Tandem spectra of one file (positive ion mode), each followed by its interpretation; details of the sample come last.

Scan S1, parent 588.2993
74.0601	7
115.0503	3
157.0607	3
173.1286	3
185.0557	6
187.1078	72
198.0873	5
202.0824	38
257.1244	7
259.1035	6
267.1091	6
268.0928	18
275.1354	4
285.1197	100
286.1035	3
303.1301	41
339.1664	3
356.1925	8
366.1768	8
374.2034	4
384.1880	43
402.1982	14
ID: Ion C24H42N7O10+, likely [M+H]+ of C24H41N7O10; structure open. Class: Carboxylic acids and derivatives. It comes off at 2.1 min.
Peak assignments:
  74.0601 C3H8NO+
  185.0557 C7H9N2O4+
  187.1078 C8H15N2O3+
  198.0873 C8H12N3O3+
  202.0824 C7H12N3O4+
  257.1244 C10H17N4O4+
  267.1091 C11H15N4O4+
  268.0928 C11H14N3O5+
  275.1354 C10H19N4O5+
  285.1197 C11H17N4O5+
  303.1301 C11H19N4O6+
  402.1982 C16H28N5O7+

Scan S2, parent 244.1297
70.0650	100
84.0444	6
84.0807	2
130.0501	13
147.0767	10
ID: Ion formula C10H18N3O4+; adduct and structure open. Class: Carboxylic acids and derivatives. May be an in-source fragment. It comes off at 2.1 min.
Peak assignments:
  70.0650 C4H8N+
  84.0444 C4H6NO+
  130.0501 C5H8NO3+
  147.0767 C5H11N2O3+

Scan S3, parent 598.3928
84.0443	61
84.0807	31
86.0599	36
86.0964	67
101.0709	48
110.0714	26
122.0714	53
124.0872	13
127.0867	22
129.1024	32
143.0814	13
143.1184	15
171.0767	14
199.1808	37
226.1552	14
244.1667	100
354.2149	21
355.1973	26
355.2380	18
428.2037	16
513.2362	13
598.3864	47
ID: Ion C28H52N7O7+, likely [M+H]+ of C28H51N7O7; structure open. It comes off at 2.2 min.
Peak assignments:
  84.0443 C4H6NO+
  84.0807 C5H10N+
  86.0599 C4H8NO+
  86.0964 C5H12N+
  101.0709 C4H9N2O+
  110.0714 C5H8N3+
  122.0714 C6H8N3+
  124.0872 C6H10N3+
  127.0867 C6H11N2O+
  129.1024 C6H13N2O+
  143.0814 C6H11N2O2+
  143.1184 C7H15N2O+
  171.0767 C7H11N2O3+
  199.1808 C11H23N2O+
  226.1552 C11H20N3O2+
  355.1973 C16H27N4O5+
  598.3864 C28H52N7O7+ precursor

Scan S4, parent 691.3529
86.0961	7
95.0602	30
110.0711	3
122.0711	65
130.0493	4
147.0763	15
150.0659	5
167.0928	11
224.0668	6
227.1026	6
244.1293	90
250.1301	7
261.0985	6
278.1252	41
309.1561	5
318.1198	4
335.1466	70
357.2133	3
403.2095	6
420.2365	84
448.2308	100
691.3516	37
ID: Ion C30H47N10O9+, likely [M+H]+ of C30H46N10O9; structure open. Class: Polypeptides. It comes off at 2.1 min.
Peak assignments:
  86.0961 C5H12N+
  95.0602 C5H7N2+
  122.0711 C6H8N3+
  147.0763 C5H11N2O3+
  150.0659 C7H8N3O+
  167.0928 C7H11N4O+
  224.0668 C9H10N3O4+
  227.1026 C10H15N2O4+
  244.1293 C10H18N3O4+
  250.1301 C11H16N5O2+
  261.0985 C12H13N4O3+
  278.1252 C12H16N5O3+
  403.2095 C19H27N6O4+
  420.2365 C19H30N7O4+
  691.3516 C30H47N10O9+ precursor

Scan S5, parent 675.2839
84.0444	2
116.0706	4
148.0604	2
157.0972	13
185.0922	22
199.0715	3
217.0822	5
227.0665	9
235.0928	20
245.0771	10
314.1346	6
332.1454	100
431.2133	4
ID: Ion C27H43N6O14+, likely [M+H]+ of C27H42N6O14; structure open. Class: Polypeptides. It comes off at 2.1 min.
Peak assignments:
  157.0972 C7H13N2O2+
  185.0922 C8H13N2O3+
  217.0822 C8H13N2O5+
  227.0665 C9H11N2O5+
  235.0928 C8H15N2O6+
  245.0771 C9H13N2O6+
  314.1346 C13H20N3O6+
  332.1454 C13H22N3O7+

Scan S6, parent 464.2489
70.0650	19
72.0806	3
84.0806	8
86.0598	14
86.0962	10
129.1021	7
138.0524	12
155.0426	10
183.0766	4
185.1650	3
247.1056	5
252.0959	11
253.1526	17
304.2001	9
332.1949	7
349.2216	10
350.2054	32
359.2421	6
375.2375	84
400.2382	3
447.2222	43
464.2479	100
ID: Ion C20H35N5NaO6+, likely [M+Na]+ of C20H35N5O6; structure open. It comes off at 2.1 min.
Peak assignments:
  70.0650 C4H8N+
  84.0806 C5H10N+
  86.0598 C4H8NO+
  86.0962 C5H12N+
  129.1021 C6H13N2O+
  138.0524 C5H9NNaO2+
  155.0426 C4H8N2NaO3+
  183.0766 C8H11N2O3+
  185.1650 C10H21N2O+
  247.1056 C11H16N2NaO3+
  252.0959 C9H15N3NaO4+
  253.1526 C11H22N2NaO3+
  304.2001 C15H27N3NaO2+
  332.1949 C16H27N3NaO3+
  349.2216 C16H30N4NaO3+
  350.2054 C16H29N3NaO4+
  375.2375 C18H32N4NaO3+
  447.2222 C20H32N4NaO6+
  464.2479 C20H35N5NaO6+ precursor
Candidates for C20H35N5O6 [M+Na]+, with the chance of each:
  CC(C)CC(N)C(=O)NC(C(=O)N1CCCC1C(=O)NC(CC(N)=O)C(=O)O)C(C)C (in silico): 0.13
  CCC(C)C(N)C(=O)NC(C(=O)N1CCCC1C(=O)NC(CC(N)=O)C(=O)O)C(C)C (in silico): 0.03
  other: 0.84

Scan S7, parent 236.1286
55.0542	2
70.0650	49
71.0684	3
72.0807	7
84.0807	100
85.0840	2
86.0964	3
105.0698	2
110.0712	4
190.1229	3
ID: Ion C13H18NO3+, likely [M+H]+ of C13H17NO3; structure open. It comes off at 2.2 min.
Peak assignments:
  70.0650 C4H8N+
  72.0807 C4H10N+
  84.0807 C5H10N+

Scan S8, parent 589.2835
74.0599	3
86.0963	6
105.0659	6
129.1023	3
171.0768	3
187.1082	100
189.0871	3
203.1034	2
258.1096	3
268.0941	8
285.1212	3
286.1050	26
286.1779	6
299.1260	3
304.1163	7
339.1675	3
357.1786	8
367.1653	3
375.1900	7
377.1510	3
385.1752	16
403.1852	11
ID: Ion C24H41N6O11+, likely [M+H]+ of C24H40N6O11; structure open. Class: Carboxylic acids and derivatives. It comes off at 2.1 min.
Peak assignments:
  86.0963 C5H12N+
  105.0659 C3H9N2O2+
  187.1082 C8H15N2O3+
  385.1752 C21H25N2O5+
  403.1852 C21H27N2O6+
Candidates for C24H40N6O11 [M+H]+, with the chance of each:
  CC(NC(=O)C1CCCN1C(=O)C(NC(=O)C(NC(=O)C(CC(=O)O)NC(=O)C(N)CO)C(C)O)C(C)C)C(=O)O (in silico): 0.11
  other: 0.89

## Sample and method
Organism or sample type: Escherichia coli
MS platform: Orbitrap ID-X
This injection: extract: XAD resin; method: Orbitrap ID-X LC-MS/MS
Dataset: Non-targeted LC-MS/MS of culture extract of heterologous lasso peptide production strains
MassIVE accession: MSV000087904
